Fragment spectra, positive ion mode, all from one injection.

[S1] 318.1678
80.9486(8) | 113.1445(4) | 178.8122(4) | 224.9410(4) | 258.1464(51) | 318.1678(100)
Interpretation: Composition C16H25NNaO4+; not identified further. RT 245 s.
Peak assignments: 318.1678 = C16H25NNaO4+ (precursor); 258.1464 = C14H21NNaO2+ loss of C2H4O2

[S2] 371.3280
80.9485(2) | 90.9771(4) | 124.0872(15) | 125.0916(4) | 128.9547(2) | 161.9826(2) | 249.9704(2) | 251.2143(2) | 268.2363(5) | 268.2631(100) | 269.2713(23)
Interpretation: Composition C21H43N2O3+; not identified further. RT 288 s.
Peak assignments: 268.2631 = C17H34NO+ loss of C4H9NO2

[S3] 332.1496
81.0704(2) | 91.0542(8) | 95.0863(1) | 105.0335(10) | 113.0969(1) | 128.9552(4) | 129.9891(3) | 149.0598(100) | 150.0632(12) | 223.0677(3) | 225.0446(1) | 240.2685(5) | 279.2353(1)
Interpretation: Diethylene glycol dibenzoate, O=C(OCCOCCOC(=O)c1ccccc1)c1ccccc1; C18H18O5, [M+NH4]+. No standard was run. Likely class: Benzene and substituted derivatives. RT 300 s.
Candidates for C18H18O5 [M+NH4]+, with the chance of each: 0.96 Diethylene glycol dibenzoate, O=C(OCCOCCOC(=O)c1ccccc1)c1ccccc1; 0.04 other
Peak assignments: 149.0598 = C9H9O2+ (*CCOC(=O)c1ccccc1); 105.0335 = C7H5O+ benzoyl; 91.0542 = C7H7+

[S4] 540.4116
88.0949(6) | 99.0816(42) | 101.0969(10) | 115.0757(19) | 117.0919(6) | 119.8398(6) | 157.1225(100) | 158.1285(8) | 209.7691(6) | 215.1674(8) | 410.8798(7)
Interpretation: C27H58NO9+; most likely C27H54O9 as [M+NH4]+. No structure assigned. Likely class: Organooxygen compounds. RT 302 s.
Candidates for C27H54O9 [M+NH4]+, with the chance of each: 0.20 C=CCOCC(C)OCC(C)OCC(C)OCC(C)OCC(C)OCC(C)OCC(C)OCC(C)O (in silico); 0.80 other
Peak assignments: 157.1225 = C9H17O2+; 117.0919 = C6H13O2+; 115.0757 = C6H11O2+; 101.0969 = C6H13O+

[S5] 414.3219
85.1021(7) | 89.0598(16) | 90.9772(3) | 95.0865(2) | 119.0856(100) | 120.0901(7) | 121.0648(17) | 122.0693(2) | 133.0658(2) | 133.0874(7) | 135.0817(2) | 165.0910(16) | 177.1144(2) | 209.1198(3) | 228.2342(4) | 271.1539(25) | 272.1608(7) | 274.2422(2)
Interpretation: C23H44NO5+; most likely C23H40O5 as [M+NH4]+. No structure assigned. RT 325 s.
Candidates for C23H40O5 [M+NH4]+, with the chance of each: 0.08 nonoxynol 4, CCCCCCCCCc1ccc(OCCOCCOCCOCCO)cc1; 0.05 CCCCCCC(C)(C)c1ccc(OCCOCCOCCOCCO)cc1; 0.87 other
Peak assignments: 271.1539 = C14H23O5+ loss of C9H21N; 165.0910 = C10H13O2+; 121.0648 = C8H9O+; 119.0856 = C9H11+; 85.1021 = C6H13+

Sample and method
Sample origin: Zea mays
Instrument: Q-Exactive
Preparation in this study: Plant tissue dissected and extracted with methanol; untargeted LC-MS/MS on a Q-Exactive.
Material: corn plant tissue
Treatment: untreated control
Extract: methanol
Title: Corn-Bacillus Interaction V
Repository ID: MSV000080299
